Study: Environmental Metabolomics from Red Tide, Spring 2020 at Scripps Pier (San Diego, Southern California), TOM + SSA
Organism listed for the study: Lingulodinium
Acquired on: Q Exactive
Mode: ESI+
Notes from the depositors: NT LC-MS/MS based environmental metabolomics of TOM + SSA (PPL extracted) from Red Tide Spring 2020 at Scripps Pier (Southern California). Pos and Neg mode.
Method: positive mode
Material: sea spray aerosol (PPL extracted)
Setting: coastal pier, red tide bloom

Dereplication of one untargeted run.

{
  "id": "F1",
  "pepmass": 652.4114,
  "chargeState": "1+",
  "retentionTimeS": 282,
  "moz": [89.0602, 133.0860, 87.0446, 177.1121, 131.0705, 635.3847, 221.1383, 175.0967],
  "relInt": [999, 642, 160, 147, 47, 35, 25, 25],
  "assignment": ["C4H9O2+", "", "C4H7O2+", "C8H17O4+", "C6H11O3+", "", "C10H21O5+", "C8H15O4+"]
}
Formula C28H58O15, ion [M+NH4]+. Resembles HO-PEG14-OH (OCCOCCOCCOCCOCCOCCOCCOCCOCCOCCOCCOCCOCCOCCO) but not peak for peak; possibly an isomer.

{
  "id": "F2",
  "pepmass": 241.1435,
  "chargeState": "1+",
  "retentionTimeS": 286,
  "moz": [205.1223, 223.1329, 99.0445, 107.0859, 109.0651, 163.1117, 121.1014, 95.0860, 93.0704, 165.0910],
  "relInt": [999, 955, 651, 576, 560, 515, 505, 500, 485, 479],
  "assignment": ["C13H17O2+ (loss of 2 H2O)", "C13H19O3+ (loss of H2O)", "C5H7O2+", "C8H11+", "C7H9O+", "C11H15O+ (loss of C2H6O3)", "", "C7H11+", "C7H9+", "C10H13O2+ (loss of C3H8O2)"]
}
The ion is C13H21O4+. Confidence 0.99.
Structure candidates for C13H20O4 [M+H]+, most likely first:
tridecane-2,5,8,11-tetrone, CCC(=O)CCC(=O)CCC(=O)CCC(C)=O 0.10
tridecane-2,5,8,12-tetrone, CC(=O)CCCC(=O)CCC(=O)CCC(C)=O 0.06
tridecane-2,5,9,12-tetrone, CC(=O)CCC(=O)CCCC(=O)CCC(C)=O 0.06
other 0.78

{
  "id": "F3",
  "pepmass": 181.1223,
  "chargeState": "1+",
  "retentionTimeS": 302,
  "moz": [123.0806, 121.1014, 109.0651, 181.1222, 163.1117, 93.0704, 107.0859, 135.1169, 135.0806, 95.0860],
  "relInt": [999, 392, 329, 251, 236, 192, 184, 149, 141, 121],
  "assignment": ["", "", "C7H9O+ (loss of C4H8O)", "C11H17O2+ precursor", "C11H15O+ (loss of H2O)", "C7H9+ (loss of C4H8O2)", "C8H11+ (loss of C3H6O2)", "C10H15+ (loss of CH2O2)", "", "C7H11+ (loss of C4H6O2)"]
}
The ion is C11H17O2+. Confidence 1.00.

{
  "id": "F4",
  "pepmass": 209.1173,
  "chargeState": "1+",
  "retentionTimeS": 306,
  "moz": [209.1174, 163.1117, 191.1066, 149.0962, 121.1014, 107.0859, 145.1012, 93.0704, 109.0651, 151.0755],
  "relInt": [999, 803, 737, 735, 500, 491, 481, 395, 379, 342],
  "assignment": ["C12H17O3+ precursor", "C11H15O+ (loss of CH2O2)", "C12H15O2+ (loss of H2O)", "C10H13O+ (loss of C2H4O2)", "", "C8H11+", "C11H13+ (loss of CH2O2 + H2O)", "C7H9+", "C7H9O+", "C9H11O2+ (loss of C3H6O)"]
}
The ion is C12H17O3+. Confidence 1.00.

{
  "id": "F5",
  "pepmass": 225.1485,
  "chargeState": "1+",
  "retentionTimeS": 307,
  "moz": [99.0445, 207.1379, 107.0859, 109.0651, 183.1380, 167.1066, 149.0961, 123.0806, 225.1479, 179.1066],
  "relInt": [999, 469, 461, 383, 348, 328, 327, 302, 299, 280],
  "assignment": ["C5H7O2+", "C13H19O2+ (loss of H2O)", "C8H11+", "C7H9O+", "C11H19O2+ (loss of C2H2O)", "C10H15O2+ (loss of C3H6O)", "C10H13O+ (loss of C3H8O2)", "", "C13H21O3+ precursor", "C11H15O2+ (loss of C2H6O)"]
}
The ion is C13H21O3+. Confidence 1.00.

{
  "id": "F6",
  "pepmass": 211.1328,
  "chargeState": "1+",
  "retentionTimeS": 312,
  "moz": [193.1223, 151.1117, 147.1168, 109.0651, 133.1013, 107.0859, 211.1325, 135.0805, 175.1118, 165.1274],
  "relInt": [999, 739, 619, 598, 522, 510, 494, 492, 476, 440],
  "assignment": ["C12H17O2+ (loss of H2O)", "C10H15O+ (loss of C2H4O2)", "C11H15+ (loss of CH2O2 + H2O)", "C7H9O+", "", "C8H11+", "C12H19O3+ precursor", "", "C12H15O+ (loss of 2 H2O)", "C11H17O+ (loss of CH2O2)"]
}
The ion is C12H19O3+. Confidence 1.00.

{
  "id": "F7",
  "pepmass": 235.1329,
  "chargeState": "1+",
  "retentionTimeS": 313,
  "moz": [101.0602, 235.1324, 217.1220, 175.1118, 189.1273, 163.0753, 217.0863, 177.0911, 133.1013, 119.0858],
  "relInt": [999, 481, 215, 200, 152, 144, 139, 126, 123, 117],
  "assignment": ["C5H9O2+", "C14H19O3+ precursor", "C14H17O2+ (loss of H2O)", "C12H15O+ (loss of C2H4O2)", "C13H17O+ (loss of CH2O2)", "C10H11O2+ (loss of C4H8O)", "", "C11H13O2+ (loss of C3H6O)", "", "C9H11+"]
}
The ion is C14H19O3+. Confidence 1.00.

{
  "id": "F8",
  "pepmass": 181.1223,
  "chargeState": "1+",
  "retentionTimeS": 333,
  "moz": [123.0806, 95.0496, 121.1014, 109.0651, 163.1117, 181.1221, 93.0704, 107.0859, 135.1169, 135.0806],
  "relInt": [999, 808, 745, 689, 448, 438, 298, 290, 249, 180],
  "assignment": ["", "C6H7O+ (loss of C5H10O)", "", "C7H9O+ (loss of C4H8O)", "C11H15O+ (loss of H2O)", "C11H17O2+ precursor", "C7H9+ (loss of C4H8O2)", "C8H11+ (loss of C3H6O2)", "C10H15+ (loss of CH2O2)", ""]
}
The ion is C11H17O2+. Confidence 0.99.

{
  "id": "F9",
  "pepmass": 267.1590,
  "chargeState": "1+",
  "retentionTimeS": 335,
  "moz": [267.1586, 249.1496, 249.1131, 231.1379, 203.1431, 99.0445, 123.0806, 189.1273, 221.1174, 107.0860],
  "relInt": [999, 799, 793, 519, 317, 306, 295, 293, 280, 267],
  "assignment": ["C15H23O4+ precursor", "C15H21O3+ (loss of H2O)", "", "C15H19O2+ (loss of 2 H2O)", "C14H19O+ (loss of CH2O2 + H2O)", "C5H7O2+", "", "C13H17O+ (loss of C2H6O3)", "C13H17O3+ (loss of C2H6O)", "C8H11+"]
}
The ion is C15H23O4+. Confidence 1.00.

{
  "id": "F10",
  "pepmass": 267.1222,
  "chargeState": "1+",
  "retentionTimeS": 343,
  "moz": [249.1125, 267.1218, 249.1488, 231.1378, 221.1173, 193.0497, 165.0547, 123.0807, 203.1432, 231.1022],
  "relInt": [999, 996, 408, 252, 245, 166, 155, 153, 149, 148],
  "assignment": ["C14H17O4+ (loss of H2O)", "C14H19O5+ precursor", "", "", "C13H17O3+ (loss of CH2O2)", "C10H9O4+ (loss of C4H10O)", "C9H9O3+", "", "", "C14H15O3+ (loss of 2 H2O)"]
}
The ion is C14H19O5+. Confidence 0.98.

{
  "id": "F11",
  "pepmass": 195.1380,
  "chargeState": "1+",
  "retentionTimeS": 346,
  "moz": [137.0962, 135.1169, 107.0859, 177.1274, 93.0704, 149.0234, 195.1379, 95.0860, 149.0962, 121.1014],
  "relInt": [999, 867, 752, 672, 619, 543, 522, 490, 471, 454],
  "assignment": ["", "C10H15+ (loss of C2H4O2)", "C8H11+ (loss of C4H8O2)", "C12H17O+ (loss of H2O)", "C7H9+", "", "C12H19O2+ precursor", "C7H11+", "C10H13O+ (loss of C2H6O)", ""]
}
The ion is C12H19O2+. Confidence 1.00.

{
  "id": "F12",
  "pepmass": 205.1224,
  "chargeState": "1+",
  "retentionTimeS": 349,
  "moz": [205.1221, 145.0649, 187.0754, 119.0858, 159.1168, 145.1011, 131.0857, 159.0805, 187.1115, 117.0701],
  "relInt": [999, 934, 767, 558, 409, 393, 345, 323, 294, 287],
  "assignment": ["C13H17O2+ precursor", "C10H9O+ (loss of C3H8O)", "", "C9H11+ (loss of C4H6O2)", "C12H15+ (loss of CH2O2)", "C11H13+ (loss of C2H4O2)", "C10H11+ (loss of C3H6O2)", "C11H11O+ (loss of C2H6O)", "C13H15O+ (loss of H2O)", "C9H9+ (loss of C4H8O2)"]
}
The ion is C13H17O2+. Confidence 1.00.
